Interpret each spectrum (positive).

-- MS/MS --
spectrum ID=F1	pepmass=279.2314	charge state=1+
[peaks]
m_z=55.0546 | rel=22 | id=C4H7+
m_z=67.0544 | rel=66 | id=C5H7+
m_z=69.0700 | rel=33 | id=C5H9+
m_z=71.0860 | rel=13 | id=C5H11+
m_z=81.0702 | rel=98 | id=C6H9+ (loss of C12H22O2)
m_z=93.0706 | rel=23 | id=C7H9+ (loss of C11H22O2)
m_z=95.0853 | rel=100 | id=C7H11+ (loss of C11H20O2)
m_z=107.0847 | rel=25 | id=C8H11+ (loss of C10H20O2)
m_z=109.1014 | rel=32 | id=C8H13+ (loss of C10H18O2)
m_z=123.1171 | rel=13 | id=C9H15+ (loss of C9H16O2)
ID: Ion formula C18H31O2+; adduct and structure open. Class: Fatty Acyls. Estimated probability 1.00.

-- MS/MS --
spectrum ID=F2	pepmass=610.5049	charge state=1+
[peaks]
m_z=81.0703 | rel=15 | id=C6H9+
m_z=185.1164 | rel=34 | id=C10H17O3+
m_z=279.2299 | rel=68
m_z=293.2476 | rel=38 | id=C19H33O2+
m_z=389.3391 | rel=18 | id=C26H45O2+
m_z=403.3578 | rel=18 | id=C27H47O2+
m_z=435.3455 | rel=30 | id=C27H47O4+ (loss of C9H21NO2)
m_z=557.4547 | rel=50 | id=C36H61O4+ (loss of 2 H2O + NH3)
m_z=575.4661 | rel=100 | id=C36H63O5+ (loss of H2O + NH3)
m_z=576.4669 | rel=16
ID: Likely formula C36H64O6 ([M+NH4]+, ion C36H68NO6+). Estimated probability 0.96.

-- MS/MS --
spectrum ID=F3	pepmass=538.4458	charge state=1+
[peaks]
m_z=104.1069 | rel=38
m_z=111.0434 | rel=28 | id=C6H7O2+
m_z=221.1530 | rel=15 | id=C14H21O2+
m_z=223.1681 | rel=42 | id=C14H23O2+
m_z=263.2361 | rel=15 | id=C18H31O+
m_z=391.3553 | rel=41 | id=C26H47O2+ (loss of C6H13NO3)
m_z=467.3893 | rel=31 | id=C32H51O2+ (loss of H9NO3)
m_z=485.3968 | rel=27 | id=C32H53O3+ (loss of 2 H2O + NH3)
m_z=503.4070 | rel=92 | id=C32H55O4+ (loss of H2O + NH3)
m_z=521.4188 | rel=100 | id=C32H57O5+ (loss of NH3)
ID: Ion formula probably C32H60NO5+. Estimated probability 0.72.

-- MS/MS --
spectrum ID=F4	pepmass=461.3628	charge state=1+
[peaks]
m_z=57.0703 | rel=54 | id=C4H9+
m_z=71.0857 | rel=53 | id=C5H11+
m_z=97.1010 | rel=45 | id=C7H13+
m_z=137.0585 | rel=47 | id=C8H9O2+
m_z=173.0947 | rel=69 | id=C12H13O+
m_z=187.1112 | rel=58 | id=C13H15O+
m_z=383.3302 | rel=77 | id=C27H43O+ (loss of C2H6O3)
m_z=401.3405 | rel=86 | id=C27H45O2+ (loss of C2H4O2)
m_z=443.3495 | rel=44 | id=C29H47O3+ (loss of H2O)
m_z=461.3597 | rel=100 | id=C29H49O4+ (precursor)
ID: Ion formula C29H49O4+; adduct and structure open. Estimated probability 0.97.

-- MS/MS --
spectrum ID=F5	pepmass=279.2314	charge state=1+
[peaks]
m_z=55.0546 | rel=8 | id=C4H7+
m_z=57.0700 | rel=7 | id=C4H9+
m_z=67.0546 | rel=80 | id=C5H7+
m_z=69.0699 | rel=11 | id=C5H9+
m_z=81.0700 | rel=100 | id=C6H9+ (loss of C12H22O2)
m_z=85.0660 | rel=6
m_z=93.0699 | rel=7 | id=C7H9+ (loss of C11H22O2)
m_z=95.0858 | rel=80 | id=C7H11+ (loss of C11H20O2)
m_z=109.1010 | rel=25 | id=C8H13+ (loss of C10H18O2)
m_z=123.1159 | rel=9 | id=C9H15+ (loss of C9H16O2)
ID: Ion formula C18H31O2+; adduct and structure open. Class: Fatty Acyls. Estimated probability 1.00.

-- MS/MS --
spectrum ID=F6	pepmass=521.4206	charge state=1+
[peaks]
m_z=57.0699 | rel=46 | id=C4H9+
m_z=81.0702 | rel=29 | id=C6H9+
m_z=97.1009 | rel=36 | id=C7H13+
m_z=111.0434 | rel=52 | id=C6H7O2+
m_z=129.0537 | rel=27 | id=C6H9O3+
m_z=223.1677 | rel=27
m_z=391.3560 | rel=71 | id=C26H47O2+ (loss of C6H10O3)
m_z=467.3875 | rel=56 | id=C32H51O2+ (loss of 3 H2O)
m_z=503.4091 | rel=100 | id=C32H55O4+ (loss of H2O)
m_z=521.4160 | rel=61 | id=C32H57O5+ (precursor)
ID: Formula only (level 4): ion C32H57O5+; adduct uncertain.

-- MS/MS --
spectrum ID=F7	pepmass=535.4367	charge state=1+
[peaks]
m_z=57.0698 | rel=10 | id=C4H9+
m_z=83.0853 | rel=12 | id=C6H11+
m_z=111.0439 | rel=30 | id=C6H7O2+
m_z=143.0698 | rel=23 | id=C7H11O3+
m_z=263.2346 | rel=13
m_z=391.3541 | rel=13
m_z=467.3858 | rel=16 | id=C32H51O2+ (loss of CH8O3)
m_z=485.3969 | rel=14 | id=C32H53O3+ (loss of CH6O2)
m_z=517.4245 | rel=30 | id=C33H57O4+ (loss of H2O)
m_z=535.4325 | rel=100 | id=C33H59O5+ (precursor)
ID: Formula only (level 4): ion C33H59O5+; adduct uncertain.

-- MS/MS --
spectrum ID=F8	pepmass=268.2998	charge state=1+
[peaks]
m_z=41.0385 | rel=5 | id=C3H5+
m_z=43.0551 | rel=20
m_z=55.0548 | rel=54 | id=C4H7+
m_z=57.0702 | rel=18 | id=C4H9+
m_z=69.0699 | rel=30 | id=C5H9+ (loss of C13H29N)
m_z=71.0855 | rel=18 | id=C5H11+ (loss of C13H27N)
m_z=83.0860 | rel=36 | id=C6H11+ (loss of C12H27N)
m_z=85.1006 | rel=8 | id=C6H13+ (loss of C12H25N)
m_z=97.1020 | rel=17
m_z=268.2994 | rel=100 | id=C18H38N+ (precursor)
ID: Ion formula C18H38N+; adduct and structure open. Estimated probability 1.00.

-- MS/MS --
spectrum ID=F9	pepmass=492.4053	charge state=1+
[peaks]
m_z=67.0542 | rel=9 | id=C5H7+
m_z=81.0702 | rel=23 | id=C6H9+
m_z=95.0858 | rel=17 | id=C7H11+
m_z=123.1165 | rel=12 | id=C9H15+
m_z=137.1319 | rel=10 | id=C10H17+
m_z=163.1111 | rel=12 | id=C11H15O+
m_z=181.1206 | rel=16
m_z=195.1382 | rel=12 | id=C12H19O2+
m_z=223.1691 | rel=9 | id=C14H23O2+
m_z=251.1994 | rel=100 | id=C16H27O2+
ID: Ion formula C30H54NO4+; adduct and structure open. Estimated probability 0.91.

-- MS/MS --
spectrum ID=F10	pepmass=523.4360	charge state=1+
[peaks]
m_z=57.0699 | rel=36 | id=C4H9+
m_z=81.0696 | rel=22 | id=C6H9+
m_z=87.0444 | rel=19 | id=C4H7O2+
m_z=97.1011 | rel=27 | id=C7H13+
m_z=115.0386 | rel=45 | id=C5H7O3+
m_z=184.0723 | rel=24 | id=C9H12O4+•
m_z=263.2345 | rel=20
m_z=469.3999 | rel=41
m_z=487.4131 | rel=45 | id=C32H55O3+ (loss of 2 H2O)
m_z=505.4226 | rel=100 | id=C32H57O4+ (loss of H2O)
ID: Precursor ion composition C32H59O5+; no structure assigned.

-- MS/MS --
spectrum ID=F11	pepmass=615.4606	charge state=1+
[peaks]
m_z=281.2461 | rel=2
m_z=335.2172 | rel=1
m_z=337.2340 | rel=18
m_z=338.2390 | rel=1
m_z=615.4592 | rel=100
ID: Unassigned.

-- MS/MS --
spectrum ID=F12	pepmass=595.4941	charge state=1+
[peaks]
m_z=81.0701 | rel=27 | id=C6H9+
m_z=123.1157 | rel=17 | id=C9H15+
m_z=155.1057 | rel=18 | id=C9H15O2+
m_z=279.2309 | rel=51 | id=C18H31O2+
m_z=405.3689 | rel=28
m_z=435.3460 | rel=23 | id=C27H47O4+ (loss of C9H20O2)
m_z=541.4626 | rel=16
m_z=559.4708 | rel=88 | id=C36H63O4+ (loss of 2 H2O)
m_z=560.4731 | rel=18
m_z=577.4802 | rel=100 | id=C36H65O5+ (loss of H2O)
ID: Ion formula probably C36H67O6+. Estimated probability 0.69.

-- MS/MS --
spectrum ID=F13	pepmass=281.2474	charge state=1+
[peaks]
m_z=43.0547 | rel=41 | id=C3H7+
m_z=55.0547 | rel=54 | id=C4H7+
m_z=57.0702 | rel=87 | id=C4H9+
m_z=67.0546 | rel=39 | id=C5H7+
m_z=69.0699 | rel=100 | id=C5H9+
m_z=71.0859 | rel=72 | id=C5H11+
m_z=81.0701 | rel=66 | id=C6H9+
m_z=83.0856 | rel=37 | id=C6H11+ (loss of C12H22O2)
m_z=95.0858 | rel=74 | id=C7H11+ (loss of C11H22O2)
m_z=109.1011 | rel=37 | id=C8H13+ (loss of C10H20O2)
ID: Ion formula C18H33O2+; adduct and structure open. Class: Fatty Acyls. Estimated probability 1.00.

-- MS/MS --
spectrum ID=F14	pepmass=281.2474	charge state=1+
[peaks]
m_z=43.0545 | rel=52 | id=C3H7+
m_z=55.0545 | rel=48 | id=C4H7+
m_z=57.0702 | rel=96 | id=C4H9+
m_z=67.0548 | rel=41 | id=C5H7+
m_z=69.0702 | rel=87 | id=C5H9+
m_z=71.0858 | rel=78 | id=C5H11+
m_z=81.0699 | rel=100 | id=C6H9+
m_z=83.0851 | rel=70 | id=C6H11+ (loss of C12H22O2)
m_z=95.0855 | rel=63 | id=C7H11+ (loss of C11H22O2)
m_z=97.1013 | rel=40 | id=C7H13+ (loss of C11H20O2)
ID: Ion formula C18H33O2+; adduct and structure open. Estimated probability 1.00.

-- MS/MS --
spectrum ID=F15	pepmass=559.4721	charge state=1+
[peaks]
m_z=95.0855 | rel=77 | id=C7H11+
m_z=109.1011 | rel=4 | id=C8H13+
m_z=121.1012 | rel=14 | id=C9H13+
m_z=135.1158 | rel=4 | id=C10H15+
m_z=291.2296 | rel=5
m_z=449.3608 | rel=7 | id=C28H49O4+ (loss of C8H14)
m_z=463.3741 | rel=9
m_z=523.4490 | rel=6 | id=C36H59O2+ (loss of 2 H2O)
m_z=541.4585 | rel=14 | id=C36H61O3+ (loss of H2O)
m_z=559.4706 | rel=100 | id=C36H63O4+ (precursor)
ID: Ion formula probably C36H63O4+. Estimated probability 0.89.

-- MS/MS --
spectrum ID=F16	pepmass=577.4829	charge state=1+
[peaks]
m_z=81.0699 | rel=27 | id=C6H9+
m_z=97.1013 | rel=23 | id=C7H13+
m_z=121.1013 | rel=31 | id=C9H13+
m_z=139.1116 | rel=54 | id=C9H15O+
m_z=185.1164 | rel=100 | id=C10H17O3+
m_z=279.2322 | rel=27 | id=C18H31O2+
m_z=375.3602 | rel=48 | id=C26H47O+
m_z=391.3550 | rel=35 | id=C26H47O2+ (loss of C10H18O3)
m_z=559.4700 | rel=68 | id=C36H63O4+ (loss of H2O)
m_z=577.4794 | rel=79 | id=C36H65O5+ (precursor)
ID: Ion formula probably C36H65O5+. Estimated probability 0.71.

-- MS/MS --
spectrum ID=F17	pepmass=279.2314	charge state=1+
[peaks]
m_z=55.0545 | rel=17 | id=C4H7+
m_z=67.0544 | rel=85 | id=C5H7+
m_z=69.0699 | rel=22 | id=C5H9+
m_z=81.0699 | rel=95 | id=C6H9+ (loss of C12H22O2)
m_z=93.0689 | rel=15 | id=C7H9+ (loss of C11H22O2)
m_z=95.0853 | rel=100 | id=C7H11+ (loss of C11H20O2)
m_z=107.0858 | rel=15 | id=C8H11+ (loss of C10H20O2)
m_z=109.1010 | rel=18 | id=C8H13+ (loss of C10H18O2)
m_z=121.1010 | rel=11 | id=C9H13+ (loss of C9H18O2)
m_z=123.1162 | rel=21 | id=C9H15+ (loss of C9H16O2)
ID: Ion formula C18H31O2+; adduct and structure open. Class: Fatty Acyls. Estimated probability 1.00.

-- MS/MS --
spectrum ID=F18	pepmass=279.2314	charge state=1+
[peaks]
m_z=55.0547 | rel=12 | id=C4H7+
m_z=67.0546 | rel=100 | id=C5H7+
m_z=69.0698 | rel=30 | id=C5H9+
m_z=81.0697 | rel=94 | id=C6H9+ (loss of C12H22O2)
m_z=83.0857 | rel=13 | id=C6H11+ (loss of C12H20O2)
m_z=95.0854 | rel=97 | id=C7H11+ (loss of C11H20O2)
m_z=107.0854 | rel=22 | id=C8H11+ (loss of C10H20O2)
m_z=109.1006 | rel=24 | id=C8H13+ (loss of C10H18O2)
m_z=121.1004 | rel=17 | id=C9H13+ (loss of C9H18O2)
m_z=123.1171 | rel=16 | id=C9H15+ (loss of C9H16O2)
ID: Ion formula C18H31O2+; adduct and structure open. Estimated probability 1.00.

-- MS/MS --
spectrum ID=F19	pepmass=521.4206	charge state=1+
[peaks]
m_z=81.0699 | rel=32 | id=C6H9+
m_z=97.1011 | rel=37 | id=C7H13+
m_z=101.0597 | rel=70 | id=C5H9O2+
m_z=111.0441 | rel=100 | id=C6H7O2+
m_z=129.0543 | rel=71 | id=C6H9O3+
m_z=391.3560 | rel=45 | id=C26H47O2+ (loss of C6H10O3)
m_z=467.3850 | rel=36
m_z=485.3996 | rel=34 | id=C32H53O3+ (loss of 2 H2O)
m_z=503.4078 | rel=63 | id=C32H55O4+ (loss of H2O)
m_z=521.4180 | rel=67 | id=C32H57O5+ (precursor)
ID: Formula only (level 4): ion C32H57O5+; adduct uncertain.

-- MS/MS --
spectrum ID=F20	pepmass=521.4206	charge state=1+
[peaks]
m_z=97.1013 | rel=45 | id=C7H13+
m_z=101.0593 | rel=58 | id=C5H9O2+
m_z=111.0441 | rel=100 | id=C6H7O2+
m_z=129.0540 | rel=57 | id=C6H9O3+
m_z=223.1679 | rel=24 | id=C14H23O2+
m_z=391.3569 | rel=33 | id=C26H47O2+ (loss of C6H10O3)
m_z=467.3880 | rel=33 | id=C32H51O2+ (loss of 3 H2O)
m_z=485.3974 | rel=31 | id=C32H53O3+ (loss of 2 H2O)
m_z=503.4089 | rel=74 | id=C32H55O4+ (loss of H2O)
m_z=521.4161 | rel=69 | id=C32H57O5+ (precursor)
ID: The ion is best explained as C32H57O5+.

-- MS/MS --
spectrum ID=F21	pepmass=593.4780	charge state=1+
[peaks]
m_z=185.1175 | rel=20 | id=C10H17O3+
m_z=277.2149 | rel=16 | id=C18H29O2+
m_z=279.2305 | rel=50 | id=C18H31O2+
m_z=389.3407 | rel=16 | id=C26H45O2+
m_z=391.3554 | rel=31 | id=C26H47O2+
m_z=403.3566 | rel=67 | id=C27H47O2+ (loss of C9H18O4)
m_z=463.3420 | rel=19 | id=C28H47O5+ (loss of C8H18O)
m_z=557.4540 | rel=67 | id=C36H61O4+ (loss of 2 H2O)
m_z=575.4650 | rel=100 | id=C36H63O5+ (loss of H2O)
m_z=593.4696 | rel=44 | id=C36H65O6+ (precursor)
ID: Ion formula probably C36H65O6+. Estimated probability 0.74.

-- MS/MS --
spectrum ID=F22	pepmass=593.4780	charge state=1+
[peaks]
m_z=95.0856 | rel=15 | id=C7H11+
m_z=185.1164 | rel=20 | id=C10H17O3+
m_z=279.2308 | rel=50 | id=C18H31O2+
m_z=389.3408 | rel=17 | id=C26H45O2+
m_z=391.3564 | rel=30 | id=C26H47O2+
m_z=403.3554 | rel=77 | id=C27H47O2+ (loss of C9H18O4)
m_z=557.4554 | rel=69 | id=C36H61O4+ (loss of 2 H2O)
m_z=575.4661 | rel=100 | id=C36H63O5+ (loss of H2O)
m_z=576.4694 | rel=17
m_z=593.4698 | rel=30 | id=C36H65O6+ (precursor)
ID: Ion formula probably C36H65O6+. Estimated probability 0.74.

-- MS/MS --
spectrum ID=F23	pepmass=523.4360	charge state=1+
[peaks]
m_z=81.0697 | rel=13 | id=C6H9+
m_z=83.0860 | rel=12 | id=C6H11+
m_z=123.1164 | rel=10 | id=C9H15+
m_z=237.1814 | rel=17
m_z=251.1976 | rel=19
m_z=389.3417 | rel=13 | id=C26H45O2+ (loss of C6H14O3)
m_z=469.4029 | rel=31 | id=C32H53O2+ (loss of 3 H2O)
m_z=487.4114 | rel=20 | id=C32H55O3+ (loss of 2 H2O)
m_z=505.4228 | rel=100 | id=C32H57O4+ (loss of H2O)
m_z=506.4242 | rel=12
ID: Ion formula probably C32H59O5+. Estimated probability 0.70.

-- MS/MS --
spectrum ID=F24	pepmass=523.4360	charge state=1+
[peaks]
m_z=81.0695 | rel=11 | id=C6H9+
m_z=109.1011 | rel=8 | id=C8H13+
m_z=123.1162 | rel=14 | id=C9H15+
m_z=184.0723 | rel=8
m_z=251.1983 | rel=19
m_z=469.4009 | rel=21 | id=C32H53O2+ (loss of 3 H2O)
m_z=487.4126 | rel=28 | id=C32H55O3+ (loss of 2 H2O)
m_z=505.4234 | rel=100 | id=C32H57O4+ (loss of H2O)
m_z=506.4258 | rel=12
m_z=523.4359 | rel=9 | id=C32H59O5+ (precursor)
ID: Ion formula probably C32H59O5+. Estimated probability 0.80.

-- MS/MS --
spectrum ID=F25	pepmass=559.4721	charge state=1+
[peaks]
m_z=81.0692 | rel=3 | id=C6H9+
m_z=95.0853 | rel=8 | id=C7H11+
m_z=97.1005 | rel=5 | id=C7H13+
m_z=105.0686 | rel=3 | id=C8H9+
m_z=121.1001 | rel=3 | id=C9H13+
m_z=289.2860 | rel=3
m_z=463.3782 | rel=4 | id=C29H51O4+ (loss of C7H12)
m_z=523.4501 | rel=10 | id=C36H59O2+ (loss of 2 H2O)
m_z=541.4593 | rel=10 | id=C36H61O3+ (loss of H2O)
m_z=559.4702 | rel=100 | id=C36H63O4+ (precursor)
ID: Ion formula C36H63O4+; adduct and structure open. Estimated probability 0.94.

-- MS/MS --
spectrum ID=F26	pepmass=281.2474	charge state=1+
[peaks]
m_z=43.0551 | rel=34 | id=C3H7+
m_z=55.0544 | rel=76 | id=C4H7+
m_z=57.0703 | rel=72 | id=C4H9+
m_z=69.0700 | rel=100 | id=C5H9+
m_z=71.0851 | rel=88 | id=C5H11+
m_z=81.0696 | rel=93 | id=C6H9+
m_z=83.0853 | rel=56 | id=C6H11+ (loss of C12H22O2)
m_z=95.0851 | rel=71 | id=C7H11+ (loss of C11H22O2)
m_z=97.1006 | rel=69 | id=C7H13+ (loss of C11H20O2)
m_z=109.1013 | rel=51 | id=C8H13+ (loss of C10H20O2)
ID: Ion formula C18H33O2+; adduct and structure open. Estimated probability 1.00.

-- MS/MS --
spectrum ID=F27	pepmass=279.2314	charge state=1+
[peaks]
m_z=67.0544 | rel=97 | id=C5H7+
m_z=69.0704 | rel=16 | id=C5H9+
m_z=81.0701 | rel=100 | id=C6H9+ (loss of C12H22O2)
m_z=83.0853 | rel=14 | id=C6H11+ (loss of C12H20O2)
m_z=93.0701 | rel=13 | id=C7H9+ (loss of C11H22O2)
m_z=95.0856 | rel=84 | id=C7H11+ (loss of C11H20O2)
m_z=109.1009 | rel=22 | id=C8H13+ (loss of C10H18O2)
m_z=123.1165 | rel=14 | id=C9H15+ (loss of C9H16O2)
m_z=135.1166 | rel=14 | id=C10H15+ (loss of C8H16O2)
m_z=137.1317 | rel=12 | id=C10H17+ (loss of C8H14O2)
ID: Ion formula C18H31O2+; adduct and structure open. Class: Fatty Acyls. Estimated probability 1.00.

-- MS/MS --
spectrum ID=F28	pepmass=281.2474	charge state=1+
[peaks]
m_z=43.0551 | rel=28 | id=C3H7+
m_z=55.0544 | rel=73 | id=C4H7+
m_z=57.0697 | rel=100 | id=C4H9+
m_z=67.0548 | rel=55 | id=C5H7+
m_z=69.0701 | rel=74 | id=C5H9+
m_z=71.0860 | rel=55 | id=C5H11+
m_z=81.0701 | rel=94 | id=C6H9+
m_z=83.0855 | rel=63 | id=C6H11+ (loss of C12H22O2)
m_z=95.0857 | rel=80 | id=C7H11+ (loss of C11H22O2)
m_z=107.0861 | rel=27 | id=C8H11+ (loss of C10H22O2)
ID: Ion formula C18H33O2+; adduct and structure open. Estimated probability 1.00.

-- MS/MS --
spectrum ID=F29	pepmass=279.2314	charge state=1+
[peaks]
m_z=55.0546 | rel=12 | id=C4H7+
m_z=67.0546 | rel=67 | id=C5H7+
m_z=69.0702 | rel=24 | id=C5H9+
m_z=79.0544 | rel=13 | id=C6H7+
m_z=81.0701 | rel=100 | id=C6H9+ (loss of C12H22O2)
m_z=83.0856 | rel=12 | id=C6H11+ (loss of C12H20O2)
m_z=93.0697 | rel=18 | id=C7H9+ (loss of C11H22O2)
m_z=95.0859 | rel=80 | id=C7H11+ (loss of C11H20O2)
m_z=109.1011 | rel=34 | id=C8H13+ (loss of C10H18O2)
m_z=135.1158 | rel=16 | id=C10H15+ (loss of C8H16O2)
ID: Ion formula C18H31O2+; adduct and structure open. Class: Fatty Acyls. Estimated probability 1.00.

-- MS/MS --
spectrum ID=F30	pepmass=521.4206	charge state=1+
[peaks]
m_z=81.0706 | rel=19 | id=C6H9+
m_z=97.1008 | rel=32 | id=C7H13+
m_z=111.0432 | rel=35 | id=C6H7O2+
m_z=184.0725 | rel=22 | id=C9H12O4+•
m_z=391.3556 | rel=56 | id=C26H47O2+ (loss of C6H10O3)
m_z=405.3719 | rel=22 | id=C27H49O2+ (loss of C5H8O3)
m_z=467.3889 | rel=36 | id=C32H51O2+ (loss of 3 H2O)
m_z=485.3973 | rel=38 | id=C32H53O3+ (loss of 2 H2O)
m_z=503.4088 | rel=100 | id=C32H55O4+ (loss of H2O)
m_z=521.4177 | rel=84 | id=C32H57O5+ (precursor)
ID: Precursor ion composition C32H57O5+; no structure assigned.

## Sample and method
Organism: Homo sapiens
Mass spectrometer: 6545 Q-TOF LC/MS
Project: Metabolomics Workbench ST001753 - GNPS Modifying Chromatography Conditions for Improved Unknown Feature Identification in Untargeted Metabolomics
